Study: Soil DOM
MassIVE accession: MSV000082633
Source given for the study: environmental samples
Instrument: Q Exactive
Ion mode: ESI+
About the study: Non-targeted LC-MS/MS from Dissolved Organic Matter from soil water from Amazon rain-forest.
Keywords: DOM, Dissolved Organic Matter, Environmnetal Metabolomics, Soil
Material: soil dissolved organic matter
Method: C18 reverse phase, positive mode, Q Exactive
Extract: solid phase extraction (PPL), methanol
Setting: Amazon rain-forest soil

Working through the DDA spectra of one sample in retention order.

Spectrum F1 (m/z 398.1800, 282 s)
{"mz_values": [215.1055,229.1223,257.1158,271.1332,275.1258,285.1095,289.1416,299.1255,299.1615,317.1367,317.1707,321.1317,335.1108,335.1479,345.1324,345.1685,363.1050,363.1426,363.1804,381.1146,381.1554,398.1805], "intensity_values": [22.2,29.6,24.0,23.2,26.9,25.6,23.8,24.9,18.3,44.5,13.7,23.8,25.5,46.7,52.9,22.3,41.1,100.0,19.4,28.0,58.7,21.8], "annotation": ["C14H15O2+","C15H17O2+","C16H17O3+","","C16H19O4+","","C17H21O4+","","","C18H21O5+ (CH7NO3 lost)","","C17H21O6+ (C2H7NO2 lost)","C17H19O7+ (C2H9NO lost)","C18H23O6+ (CH5NO2 lost)","C19H21O6+ (2 H2O + NH3 lost)","","","C19H23O7+ (H2O + NH3 lost)","","","","C19H28NO8+ precursor"]}
Call: Likely formula C19H24O8 ([M+NH4]+, ion C19H28NO8+). Confidence 0.96.

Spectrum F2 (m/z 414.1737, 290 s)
{"mz_values": [203.1053,259.1317,269.1160,273.1111,287.1262,291.1211,301.1053,305.1373,315.1205,315.1574,319.1158,333.1314,333.1686,343.1528,347.1116,351.1423,351.1807,361.1274,361.1607,379.1369,379.1760,397.1471], "intensity_values": [19.6,20.2,20.7,25.7,24.3,19.8,24.9,31.6,34.4,19.7,32.8,58.9,28.9,19.0,26.3,48.6,19.9,35.7,30.6,100.0,38.4,40.2], "annotation": ["C13H15O2+","C16H19O3+","C17H17O3+","C16H17O4+","C17H19O4+","C16H19O5+","C17H17O5+","C17H21O5+","C18H19O5+ (CH9NO4 lost)","","C17H19O6+ (C2H9NO3 lost)","C18H21O6+ (CH7NO3 lost)","","","C18H19O7+ (CH9NO2 lost)","C18H23O7+ (CH5NO2 lost)","","C19H21O7+ (2 H2O + NH3 lost)","","C19H23O8+ (H2O + NH3 lost)","","C19H25O9+ (NH3 lost)"]}
Call: Likely formula C19H24O9 ([M+NH4]+, ion C19H28NO9+). Confidence 0.96.

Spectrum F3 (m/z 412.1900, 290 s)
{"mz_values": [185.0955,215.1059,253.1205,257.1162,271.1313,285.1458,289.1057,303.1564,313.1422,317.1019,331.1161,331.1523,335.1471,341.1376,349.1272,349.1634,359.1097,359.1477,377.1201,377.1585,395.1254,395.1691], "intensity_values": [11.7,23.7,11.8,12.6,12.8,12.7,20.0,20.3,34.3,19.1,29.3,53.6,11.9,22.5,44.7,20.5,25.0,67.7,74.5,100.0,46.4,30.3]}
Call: No annotation.

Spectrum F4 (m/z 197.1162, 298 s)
{"mz_values": [81.0695,95.0851,97.0645,107.0850,109.0644,109.1007,119.0850,123.0796,123.1160,133.1004,137.0589,137.0951,151.0750,151.1111,161.0956,169.0846,179.1058,197.1162], "intensity_values": [1.7,7.0,7.2,12.7,10.7,3.7,1.0,2.8,1.6,5.9,2.3,3.1,7.0,100.0,1.6,3.4,9.9,4.6], "annotation": ["","C7H11+","C6H9O+","C8H11+ (C3H6O3 lost)","C7H9O+ (C4H8O2 lost)","","","","","C10H13+ (CH2O2 + H2O lost)","","","C9H11O2+ (C2H6O lost)","C10H15O+ (CH2O2 lost)","","","C11H15O2+ (H2O lost)","C11H17O3+ precursor"]}
Call: Likely formula C11H16O3 ([M+H]+, ion C11H17O3+). Confidence 0.71.

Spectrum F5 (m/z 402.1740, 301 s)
{"mz_values": [89.0594,133.0853,187.1103,233.1159,247.0957,261.1114,275.1270,289.1067,303.1223,307.1151,321.1317,321.1683,325.1282,331.1166,335.1110,339.1425,349.1262,349.1633,353.1226,367.1371,367.1740,385.1486], "intensity_values": [100.0,49.9,15.5,9.8,9.6,20.0,15.2,19.2,13.6,22.4,37.5,15.6,9.7,10.4,15.5,32.0,36.0,21.2,19.6,61.2,18.7,17.8], "annotation": ["C4H9O2+","C6H13O3+","C13H15O+","C14H17O3+","","C15H17O4+","C16H19O4+","C16H17O5+","C17H19O5+ (CH9NO4 lost)","","C17H21O6+ (CH7NO3 lost)","","","C18H19O6+ (H9NO3 lost)","C17H19O7+ (CH9NO2 lost)","C17H23O7+ (CH5NO2 lost)","C18H21O7+ (2 H2O + NH3 lost)","","C17H21O8+ (CH7NO lost)","C18H23O8+ (H2O + NH3 lost)","","C18H25O9+ (NH3 lost)"]}
Call: Likely formula C18H24O9 ([M+NH4]+, ion C18H28NO9+). Confidence 0.98.

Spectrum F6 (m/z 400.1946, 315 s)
{"mz_values": [117.0906,133.0853,259.0947,259.1323,273.1472,287.1260,291.1576,301.1086,301.1416,305.1000,305.1371,319.1158,319.1528,337.1258,337.1635,347.1107,347.1476,347.1842,365.1222,365.1584,383.1311,383.1691], "intensity_values": [34.5,18.6,18.7,31.4,23.4,25.0,24.0,14.5,32.2,25.9,33.3,20.8,52.6,44.6,54.0,29.8,49.6,19.4,62.4,100.0,28.3,22.2], "annotation": ["C6H13O2+","C6H13O3+","","C16H19O3+","C17H21O3+","C17H19O4+","C17H23O4+","","C18H21O4+ (CH9NO4 lost)","C16H17O6+ (C3H13NO2 lost)","C17H21O5+ (C2H9NO3 lost)","C17H19O6+ (C2H11NO2 lost)","C18H23O5+ (CH7NO3 lost)","C17H21O7+ (C2H9NO lost)","C18H25O6+ (CH5NO2 lost)","","C19H23O6+ (2 H2O + NH3 lost)","","","C19H25O7+ (H2O + NH3 lost)","","C19H27O8+ (NH3 lost)"]}
Call: Likely formula C19H26O8 ([M+NH4]+, ion C19H30NO8+). Confidence 0.95.

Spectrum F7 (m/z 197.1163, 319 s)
{"mz_values": [83.0489,93.0694,95.0487,95.0848,97.0643,99.0437,107.0851,109.0643,109.1007,113.0591,119.0850,123.0434,123.0798,123.1162,133.1006,137.0590,137.0955,141.0537,151.1111,161.0954,179.1058,197.1163], "intensity_values": [18.3,9.3,32.5,7.7,18.3,5.1,27.5,13.7,27.8,27.6,17.4,21.8,7.3,7.2,20.2,4.2,30.0,7.4,100.0,17.6,65.7,76.7], "annotation": ["C5H7O+","C7H9+","C6H7O+","C7H11+","C6H9O+","C5H7O2+ (C6H10O lost)","C8H11+ (C3H6O3 lost)","C7H9O+ (C4H8O2 lost)","C8H13+ (C3H4O3 lost)","C6H9O2+ (C5H8O lost)","C9H11+ (C2H6O3 lost)","C7H7O2+ (C4H10O lost)","C8H11O+ (C3H6O2 lost)","C9H15+ (C2H2O3 lost)","C10H13+ (CH2O2 + H2O lost)","C8H9O2+ (C3H8O lost)","C9H13O+ (C2H4O2 lost)","C7H9O3+ (C4H8 lost)","C10H15O+ (CH2O2 lost)","C11H13O+ (2 H2O lost)","C11H15O2+ (H2O lost)","C11H17O3+ precursor"]}
Call: Composition C11H17O3+; not identified further. Confidence 1.00.
Ranked candidates for C11H16O3 [M+H]+: Loliolide, CC1(C)CC(O)CC2(C)OC(=O)C=C12, p=0.36; something else, p=0.64

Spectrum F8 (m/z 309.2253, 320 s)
{"mz_values": [99.0802,101.0955,115.0749,117.0905,135.1010,175.0746,175.1108,175.1322,189.0901,193.1424,203.1056,217.1223,221.1163,231.1009,231.1378,245.1161,249.1108,251.1845,263.1266,273.1122,291.1223,309.2255], "intensity_values": [4.4,3.3,4.4,100.0,1.5,1.6,1.8,19.6,3.2,5.2,4.4,1.6,1.7,4.5,1.4,1.6,5.5,1.5,3.6,1.5,5.6,7.2], "annotation": ["C6H11O+","","C6H11O2+","C6H13O2+","","","","C9H19O3+","","C9H21O4+","","","","","","","","","","","","C15H33O6+ precursor"]}
Call: Likely formula C15H32O6 ([M+H]+, ion C15H33O6+). Class: Organooxygen compounds. Confidence 0.96.
Ranked candidates for C15H32O6 [M+H]+: PPG (5), CC(O)COC(C)COC(C)COC(C)COC(C)CO, p=0.19; OCCCOCCCOCCCOCCCOCCCO, p=0.10; CC(O)COCC(C)OC(C)COCC(C)OC(C)CO, p=0.08; CC(O)COC(C)COCC(C)OCC(C)OCC(C)O, p=0.05; CC(O)COCC(C)OCC(C)OCC(C)OCC(C)O (in silico), p=0.03; something else, p=0.55

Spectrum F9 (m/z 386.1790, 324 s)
{"mz_values": [217.1207,227.1052,231.1369,245.1154,259.1310,263.1265,273.1104,277.1412,287.1260,291.1209,305.1358,305.1732,309.1307,315.1220,323.1471,333.1306,333.1683,337.1258,351.1044,351.1419,351.1790,369.1524], "intensity_values": [13.0,13.0,10.8,26.7,25.1,29.8,20.6,23.3,26.0,48.5,52.7,21.4,23.3,11.3,56.7,51.6,28.3,27.5,14.5,100.0,18.9,40.7], "annotation": ["C14H17O2+","C15H15O2+","C15H19O2+","C15H17O3+","C16H19O3+","C15H19O4+","C16H17O4+","","C17H19O4+ (CH9NO4 lost)","C16H19O5+ (C2H9NO3 lost)","","","","C18H19O5+ (H9NO3 lost)","C17H23O6+ (CH5NO2 lost)","","","C17H21O7+ (CH7NO lost)","","C18H23O7+ (H2O + NH3 lost)","","C18H25O8+ (NH3 lost)"]}
Call: Likely formula C18H24O8 ([M+NH4]+, ion C18H28NO8+). Confidence 0.97.

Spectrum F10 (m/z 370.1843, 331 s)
{"mz_values": [117.0905,159.1164,189.1264,215.1065,229.1202,247.1324,261.1333,271.1303,275.1258,276.1570,289.1423,293.1370,307.1187,307.1523,317.1367,317.1709,335.1100,335.1469,335.1831,353.1206,353.1585,370.1855], "intensity_values": [32.0,10.8,22.4,10.9,11.6,12.4,33.0,18.9,36.5,24.4,41.7,20.4,13.3,41.7,47.8,11.5,23.7,100.0,16.3,20.3,60.4,12.6], "annotation": ["C6H13O2+","C12H15+","C13H17O+","","","C15H19O3+","","","C16H19O4+ (C2H9NO3 lost)","","C17H21O4+ (CH7NO3 lost)","C16H21O5+ (C2H7NO2 lost)","","C17H23O5+ (CH5NO2 lost)","C18H21O5+ (2 H2O + NH3 lost)","","","C18H23O6+ (H2O + NH3 lost)","","","C18H25O7+ (NH3 lost)","C18H28NO7+ precursor"]}
Call: Likely formula C18H24O7 ([M+NH4]+, ion C18H28NO7+). Confidence 0.94.

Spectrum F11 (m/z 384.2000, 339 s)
{"mz_values": [163.0759,215.1062,243.1005,257.1521,261.1096,275.1648,285.1471,289.1054,289.1425,303.1212,303.1571,313.1417,317.1013,321.1317,321.1686,331.1171,331.1522,349.1259,349.1631,349.2002,367.1372,367.1763], "intensity_values": [12.8,14.5,17.0,16.7,14.3,14.2,17.0,28.9,34.2,41.2,51.1,28.7,13.7,48.9,39.6,20.0,56.4,70.8,100.0,12.9,53.1,39.2], "annotation": ["","","","C17H21O2+","","","C18H21O3+ (CH9NO4 lost)","C16H17O5+ (C3H13NO2 lost)","C17H21O4+ (C2H9NO3 lost)","C17H19O5+ (C2H11NO2 lost)","C18H23O4+ (CH7NO3 lost)","C19H21O4+ (H9NO3 lost)","","C17H21O6+ (C2H9NO lost)","C18H25O5+ (CH5NO2 lost)","","C19H23O5+ (2 H2O + NH3 lost)","","C19H25O6+ (H2O + NH3 lost)","","",""]}
Call: Likely formula C19H26O7 ([M+NH4]+, ion C19H30NO7+). Confidence 0.96.

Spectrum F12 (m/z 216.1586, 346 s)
{"mz_values": [79.0541,81.0697,83.0853,93.0696,95.0852,97.0644,100.0753,107.0851,111.0800,111.1165,114.0909,121.1008,135.1162,145.1006,152.1428,153.1268,163.1112,170.1533,180.1375,181.1216,198.1480,199.1320], "intensity_values": [2.3,3.9,2.3,5.3,3.2,5.3,2.8,6.8,2.3,3.0,2.4,2.3,25.6,2.5,22.9,14.1,4.5,8.5,7.3,2.4,100.0,2.5], "annotation": ["","","","C7H9+","","C6H9O+","","C8H11+","","","","","C10H15+ (CH7NO3 lost)","","C10H18N+ (CH2O2 + H2O lost)","C10H17O+ (CH5NO2 lost)","C11H15O+ (2 H2O + NH3 lost)","C10H20NO+ (CH2O2 lost)","C11H18NO+ (2 H2O lost)","","C11H20NO2+ (H2O lost)",""]}
Call: Likely formula C11H21NO3 ([M+H]+, ion C11H22NO3+). Confidence 1.00.
Ranked candidates for C11H21NO3 [M+H]+: 11-amino-11-oxoundecanoic acid, NC(=O)CCCCCCCCCC(=O)O (in silico), p=0.19; 11-amino-2-oxoundecanoic acid, NCCCCCCCCCC(=O)C(=O)O, p=0.03; something else, p=0.78

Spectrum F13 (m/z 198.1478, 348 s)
{"mz_values": [79.0541,81.0698,83.0855,91.0539,93.0695,95.0851,97.0644,100.0754,107.0851,109.1009,111.0799,111.1164,114.0907,121.1007,135.1162,145.1004,152.1428,153.1268,163.1110,170.1535,180.1380,198.1481], "intensity_values": [13.2,17.9,8.4,38.9,31.8,15.4,21.8,11.9,33.6,9.7,8.9,13.4,8.8,9.0,100.0,12.7,69.7,35.5,12.5,10.3,8.6,97.2], "annotation": ["C6H7+","C6H9+","C6H11+","C7H7+","C7H9+","C7H11+","C6H9O+","C5H10NO+ (C6H10O lost)","C8H11+ (C3H9NO2 lost)","C8H13+ (C3H7NO2 lost)","C7H11O+ (C4H9NO lost)","C8H15+ (C3H5NO2 lost)","C6H12NO+ (C5H8O lost)","C9H13+ (C2H7NO2 lost)","C10H15+ (CH5NO2 lost)","C11H13+ (2 H2O + NH3 lost)","C10H18N+ (CH2O2 lost)","C10H17O+ (CH3NO lost)","C11H15O+ (H2O + NH3 lost)","C10H20NO+ (CO lost)","C11H18NO+ (H2O lost)","C11H20NO2+ precursor"]}
Call: Composition C11H20NO2+; not identified further. Confidence 1.00.

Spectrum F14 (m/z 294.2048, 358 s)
{"mz_values": [88.0390,105.0695,115.0747,119.0853,120.8361,133.1001,147.1162,161.1317,175.1467,189.1629,276.1292,276.1942,294.2049], "intensity_values": [31.8,5.2,2.9,6.4,1.3,2.5,1.8,5.6,9.0,73.4,1.8,5.8,100.0], "annotation": ["C3H6NO2+","C8H9+","","C9H11+","","","","C12H17+","C13H19+","C14H21+","","C17H26NO2+ (H2O lost)","C17H28NO3+ precursor"]}
Call: Likely formula C17H27NO3 ([M+H]+, ion C17H28NO3+). Class: Carboxylic acids and derivatives. Confidence 0.95.

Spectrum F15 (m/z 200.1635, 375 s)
{"mz_values": [79.0542,81.0697,83.0853,85.0646,91.0539,93.0695,95.0852,97.0645,99.0798,105.0694,107.0851,119.0851,121.1010,123.1162,128.9501,135.1158,137.1319,146.9608,147.1162,165.1268,183.1374,200.1636], "intensity_values": [8.7,100.0,7.1,50.6,8.7,2.5,93.9,7.2,9.6,13.6,7.3,12.5,10.5,16.7,9.3,2.7,8.3,8.0,54.3,46.9,21.2,11.6], "annotation": ["C6H7+","C6H9+","C6H11+","C5H9O+","C7H7+","","C7H11+","C6H9O+","C6H11O+","C8H9+ (C3H13NO2 lost)","C8H11+ (C3H11NO2 lost)","C9H11+ (C2H11NO2 lost)","C9H13+ (C2H9NO2 lost)","C9H15+ (C2H7NO2 lost)","","","C10H17+ (CH5NO2 lost)","","C11H15+ (2 H2O + NH3 lost)","C11H17O+ (H2O + NH3 lost)","C11H19O2+ (NH3 lost)","C11H22NO2+ precursor"]}
Call: Composition C11H22NO2+; not identified further. Confidence 0.96.

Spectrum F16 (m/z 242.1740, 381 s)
{"mz_values": [81.0697,83.0854,93.0695,95.0852,97.0645,105.0696,107.0852,119.0849,121.1008,123.0799,133.1006,135.1161,137.1320,147.1163,161.1319,171.1162,179.1423,189.1265,207.1373,224.1632,225.1480,242.1737], "intensity_values": [14.9,7.8,7.0,22.0,7.4,11.7,5.9,14.7,8.9,15.9,16.8,10.0,12.8,8.1,100.0,23.3,61.4,38.7,27.5,5.6,22.8,29.6], "annotation": ["C6H9+","C6H11+","C7H9+","C7H11+","C6H9O+","C8H9+","C8H11+","C9H11+","C9H13+","C8H11O+","C10H13+","C10H15+","C10H17+","C11H15+ (C2H9NO3 lost)","C12H17+ (CH7NO3 lost)","C13H15+ (H9NO3 lost)","C12H19O+ (CH5NO2 lost)","C13H17O+ (2 H2O + NH3 lost)","C13H19O2+ (H2O + NH3 lost)","C13H22NO2+ (H2O lost)","C13H21O3+ (NH3 lost)","C13H24NO3+ precursor"]}
Call: Composition C13H24NO3+; not identified further. Confidence 0.99.

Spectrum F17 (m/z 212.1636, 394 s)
{"mz_values": [79.0541,81.0697,83.0854,88.9523,93.0695,95.0851,97.0644,107.0851,111.0800,121.1007,131.0849,133.1004,135.1162,149.1319,152.1146,159.1162,166.1584,167.1425,177.1267,184.1689,194.1526,212.1636], "intensity_values": [12.2,37.6,32.3,15.2,43.4,14.5,15.4,27.8,16.9,14.8,8.4,8.7,15.9,70.9,20.9,28.5,82.3,19.2,13.9,12.0,9.7,100.0], "annotation": ["C6H7+","C6H9+","C6H11+","","C7H9+","C7H11+","C6H9O+","C8H11+","C7H11O+","C9H13+ (C3H9NO2 lost)","C10H11+ (C2H11NO2 lost)","C10H13+ (C2H9NO2 lost)","C10H15+ (C2H7NO2 lost)","C11H17+ (CH5NO2 lost)","","C12H15+ (2 H2O + NH3 lost)","C11H20N+ (CH2O2 lost)","C11H19O+ (CH3NO lost)","C12H17O+ (H2O + NH3 lost)","C11H22NO+ (CO lost)","C12H20NO+ (H2O lost)","C12H22NO2+ precursor"]}
Call: Composition C12H22NO2+; not identified further. Confidence 1.00.

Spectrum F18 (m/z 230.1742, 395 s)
{"mz_values": [81.0697,83.0854,93.0696,95.0852,97.0644,100.0753,107.0850,109.1007,111.0801,114.0911,121.1007,135.1160,149.1320,159.1161,166.1584,167.1424,177.1268,184.1689,194.1533,195.1371,212.1637,213.1475], "intensity_values": [5.7,7.1,6.2,3.0,3.1,1.9,5.4,2.5,3.5,2.1,3.5,2.0,20.2,3.5,26.2,9.7,3.0,6.6,5.7,3.6,100.0,2.5], "annotation": ["C6H9+","C6H11+","C7H9+","","","","C8H11+","","","","","","C11H17+ (CH7NO3 lost)","","C11H20N+ (CH2O2 + H2O lost)","C11H19O+ (CH5NO2 lost)","","C11H22NO+ (CH2O2 lost)","C12H20NO+ (2 H2O lost)","","C12H22NO2+ (H2O lost)",""]}
Call: Likely formula C12H23NO3 ([M+H]+, ion C12H24NO3+). Class: Fatty Acyls. Confidence 0.98.
Ranked candidates for C12H23NO3 [M+H]+: 12-amino-12-oxododecanoic acid, NC(=O)CCCCCCCCCCC(=O)O (in silico), p=0.21; something else, p=0.79

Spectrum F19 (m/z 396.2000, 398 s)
{"mz_values": [227.1421,243.1380,245.1528,255.1369,269.1531,273.1470,287.1617,297.1469,301.1411,315.1574,319.1523,333.1318,333.1658,343.1528,343.1899,361.1257,361.1633,361.2045,379.1385,379.1742,379.2184,396.2005], "intensity_values": [5.6,4.2,4.5,12.5,4.6,7.1,4.1,6.4,5.3,27.7,12.5,6.4,23.3,15.4,4.3,11.2,89.3,4.1,6.4,100.0,5.5,4.1], "annotation": ["C16H19O+","C16H19O2+","C16H21O2+","C17H19O2+","C18H21O2+","C17H21O3+","","C19H21O3+ (CH9NO4 lost)","","C19H23O4+ (CH7NO3 lost)","C18H23O5+ (C2H7NO2 lost)","C18H21O6+ (C2H9NO lost)","","C20H23O5+ (2 H2O + NH3 lost)","","","C20H25O6+ (H2O + NH3 lost)","","","C20H27O7+ (NH3 lost)","","C20H30NO7+ precursor"]}
Call: Likely formula C20H26O7 ([M+NH4]+, ion C20H30NO7+). Confidence 0.94.

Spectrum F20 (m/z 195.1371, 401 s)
{"mz_values": [81.0697,85.0646,93.0695,95.0852,107.0851,109.1007,111.0799,112.9778,119.0851,121.0645,121.1007,130.9884,135.1161,136.0467,137.0956,149.0592,149.0954,149.1320,159.1166,177.0905,177.1265,195.1372], "intensity_values": [3.9,8.4,11.6,4.7,13.7,10.4,10.4,4.7,15.5,11.4,69.3,13.1,15.9,8.9,100.0,12.2,7.3,22.8,6.3,16.7,30.6,41.1], "annotation": ["","C5H9O+","C7H9+","C7H11+","C8H11+ (C4H8O2 lost)","C8H13+ (C4H6O2 lost)","C7H11O+ (C5H8O lost)","","C9H11+ (C3H8O2 lost)","C8H9O+ (C4H10O lost)","C9H13+ (C3H6O2 lost)","","C10H15+ (C2H4O2 lost)","","C9H13O+ (C3H6O lost)","","C10H13O+ (C2H6O lost)","C11H17+ (CH2O2 lost)","C12H15+ (2 H2O lost)","","C12H17O+ (H2O lost)","C12H19O2+ precursor"]}
Call: Composition C12H19O2+; not identified further. Confidence 1.00.
